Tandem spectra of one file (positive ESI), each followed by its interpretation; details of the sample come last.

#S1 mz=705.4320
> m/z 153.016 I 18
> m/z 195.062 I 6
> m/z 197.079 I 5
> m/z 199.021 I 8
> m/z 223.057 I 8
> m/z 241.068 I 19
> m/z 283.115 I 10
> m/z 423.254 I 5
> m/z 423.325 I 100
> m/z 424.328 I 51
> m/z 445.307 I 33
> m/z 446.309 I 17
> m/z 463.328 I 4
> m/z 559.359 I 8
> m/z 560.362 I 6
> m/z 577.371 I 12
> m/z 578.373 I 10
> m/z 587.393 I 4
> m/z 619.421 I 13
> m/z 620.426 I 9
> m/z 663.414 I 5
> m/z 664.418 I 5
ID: Not annotated. Retention 1299 s.

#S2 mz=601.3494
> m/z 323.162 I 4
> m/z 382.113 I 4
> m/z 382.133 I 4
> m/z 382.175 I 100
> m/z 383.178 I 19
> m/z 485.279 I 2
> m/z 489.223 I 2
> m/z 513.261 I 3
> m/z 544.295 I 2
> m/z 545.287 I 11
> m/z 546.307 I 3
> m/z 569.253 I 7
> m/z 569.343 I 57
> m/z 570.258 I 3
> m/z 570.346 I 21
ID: Unknown. Retention 1290 s.

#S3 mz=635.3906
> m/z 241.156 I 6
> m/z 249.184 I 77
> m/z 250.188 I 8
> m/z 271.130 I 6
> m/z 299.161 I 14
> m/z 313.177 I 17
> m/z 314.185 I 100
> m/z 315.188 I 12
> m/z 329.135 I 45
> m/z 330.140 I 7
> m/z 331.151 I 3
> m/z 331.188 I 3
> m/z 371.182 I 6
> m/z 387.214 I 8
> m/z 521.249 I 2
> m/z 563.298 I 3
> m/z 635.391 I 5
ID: No annotation. Retention 1298 s.

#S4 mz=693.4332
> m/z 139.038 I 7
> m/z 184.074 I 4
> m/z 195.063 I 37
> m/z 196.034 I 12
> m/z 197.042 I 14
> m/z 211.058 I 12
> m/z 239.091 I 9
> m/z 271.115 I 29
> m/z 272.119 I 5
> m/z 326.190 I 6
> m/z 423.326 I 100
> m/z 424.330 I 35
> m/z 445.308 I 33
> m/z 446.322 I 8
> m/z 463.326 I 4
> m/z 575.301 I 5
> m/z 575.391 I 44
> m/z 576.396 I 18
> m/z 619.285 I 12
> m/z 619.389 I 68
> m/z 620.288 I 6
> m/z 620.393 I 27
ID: Not annotated. Retention 1287 s.

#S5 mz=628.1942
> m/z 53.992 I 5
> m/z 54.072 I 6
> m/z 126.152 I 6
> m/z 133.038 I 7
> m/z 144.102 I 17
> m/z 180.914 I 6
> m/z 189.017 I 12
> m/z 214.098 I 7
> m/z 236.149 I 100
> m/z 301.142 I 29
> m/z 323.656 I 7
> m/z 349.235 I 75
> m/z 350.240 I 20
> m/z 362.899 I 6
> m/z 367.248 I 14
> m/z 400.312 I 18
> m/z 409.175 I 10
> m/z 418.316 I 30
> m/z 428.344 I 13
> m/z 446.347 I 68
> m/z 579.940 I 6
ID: Unassigned. Retention 1305 s.

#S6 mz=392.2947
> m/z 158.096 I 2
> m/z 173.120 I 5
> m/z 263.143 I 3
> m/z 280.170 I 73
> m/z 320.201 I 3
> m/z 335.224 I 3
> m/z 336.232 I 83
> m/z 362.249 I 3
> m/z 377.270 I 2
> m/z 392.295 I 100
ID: Likely formula C27H37NO ([M+H]+, ion C27H38NO+). Confidence 0.81. Retention 1305 s.
Fragment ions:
  280.170 C19H22NO+
  336.232 C23H30NO+
  392.295 precursor

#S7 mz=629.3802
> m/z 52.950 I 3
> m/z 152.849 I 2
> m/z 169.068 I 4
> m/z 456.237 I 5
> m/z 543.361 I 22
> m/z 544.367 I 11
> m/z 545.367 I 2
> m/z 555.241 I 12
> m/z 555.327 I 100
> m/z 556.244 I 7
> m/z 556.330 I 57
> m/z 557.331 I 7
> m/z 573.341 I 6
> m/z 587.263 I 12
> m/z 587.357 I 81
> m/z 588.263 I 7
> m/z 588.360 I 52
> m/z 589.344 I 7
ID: Not annotated. Retention 1293 s.

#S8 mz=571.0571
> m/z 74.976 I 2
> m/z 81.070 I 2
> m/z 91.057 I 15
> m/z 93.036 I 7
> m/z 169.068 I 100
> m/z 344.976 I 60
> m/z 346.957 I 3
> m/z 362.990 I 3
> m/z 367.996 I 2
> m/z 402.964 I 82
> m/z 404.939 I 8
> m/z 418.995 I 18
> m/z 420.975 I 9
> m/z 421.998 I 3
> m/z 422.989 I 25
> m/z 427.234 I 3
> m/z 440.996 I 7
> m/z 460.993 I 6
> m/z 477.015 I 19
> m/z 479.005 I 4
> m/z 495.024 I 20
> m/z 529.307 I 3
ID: No annotation. Retention 1318 s.

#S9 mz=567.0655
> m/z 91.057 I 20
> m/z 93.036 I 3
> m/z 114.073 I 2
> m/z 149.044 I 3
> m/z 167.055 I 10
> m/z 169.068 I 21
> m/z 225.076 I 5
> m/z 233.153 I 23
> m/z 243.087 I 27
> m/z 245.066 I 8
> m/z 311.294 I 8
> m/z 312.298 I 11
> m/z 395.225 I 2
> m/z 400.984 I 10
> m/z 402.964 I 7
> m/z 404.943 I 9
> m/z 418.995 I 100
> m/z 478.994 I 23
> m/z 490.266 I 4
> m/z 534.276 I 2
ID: Unassigned. Retention 1316 s.

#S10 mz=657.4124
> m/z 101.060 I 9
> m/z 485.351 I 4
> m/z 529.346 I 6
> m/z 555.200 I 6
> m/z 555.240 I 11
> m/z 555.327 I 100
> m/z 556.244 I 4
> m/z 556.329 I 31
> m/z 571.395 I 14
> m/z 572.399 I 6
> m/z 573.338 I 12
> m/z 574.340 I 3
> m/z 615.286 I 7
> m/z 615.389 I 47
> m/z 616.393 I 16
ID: Not annotated. Retention 1315 s.

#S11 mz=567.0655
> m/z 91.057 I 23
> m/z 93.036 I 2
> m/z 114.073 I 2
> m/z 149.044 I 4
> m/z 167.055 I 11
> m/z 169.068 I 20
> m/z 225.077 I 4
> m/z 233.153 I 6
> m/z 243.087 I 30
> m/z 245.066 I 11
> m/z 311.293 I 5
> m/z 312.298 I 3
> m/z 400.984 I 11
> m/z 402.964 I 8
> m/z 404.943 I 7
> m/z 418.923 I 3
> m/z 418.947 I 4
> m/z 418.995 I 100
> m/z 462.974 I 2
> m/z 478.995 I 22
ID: Not annotated. Retention 1317 s.

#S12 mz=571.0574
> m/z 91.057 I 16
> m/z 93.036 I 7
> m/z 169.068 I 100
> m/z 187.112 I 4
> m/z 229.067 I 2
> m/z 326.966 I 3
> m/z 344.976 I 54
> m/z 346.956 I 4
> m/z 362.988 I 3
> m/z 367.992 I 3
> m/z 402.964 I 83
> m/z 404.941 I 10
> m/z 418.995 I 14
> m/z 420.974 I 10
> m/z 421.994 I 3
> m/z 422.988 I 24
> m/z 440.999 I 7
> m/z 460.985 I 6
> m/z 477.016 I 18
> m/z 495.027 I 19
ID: No annotation. Retention 1317 s.

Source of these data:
Source given for the study: environmental samples
Instrument: Q Exactive
Preparation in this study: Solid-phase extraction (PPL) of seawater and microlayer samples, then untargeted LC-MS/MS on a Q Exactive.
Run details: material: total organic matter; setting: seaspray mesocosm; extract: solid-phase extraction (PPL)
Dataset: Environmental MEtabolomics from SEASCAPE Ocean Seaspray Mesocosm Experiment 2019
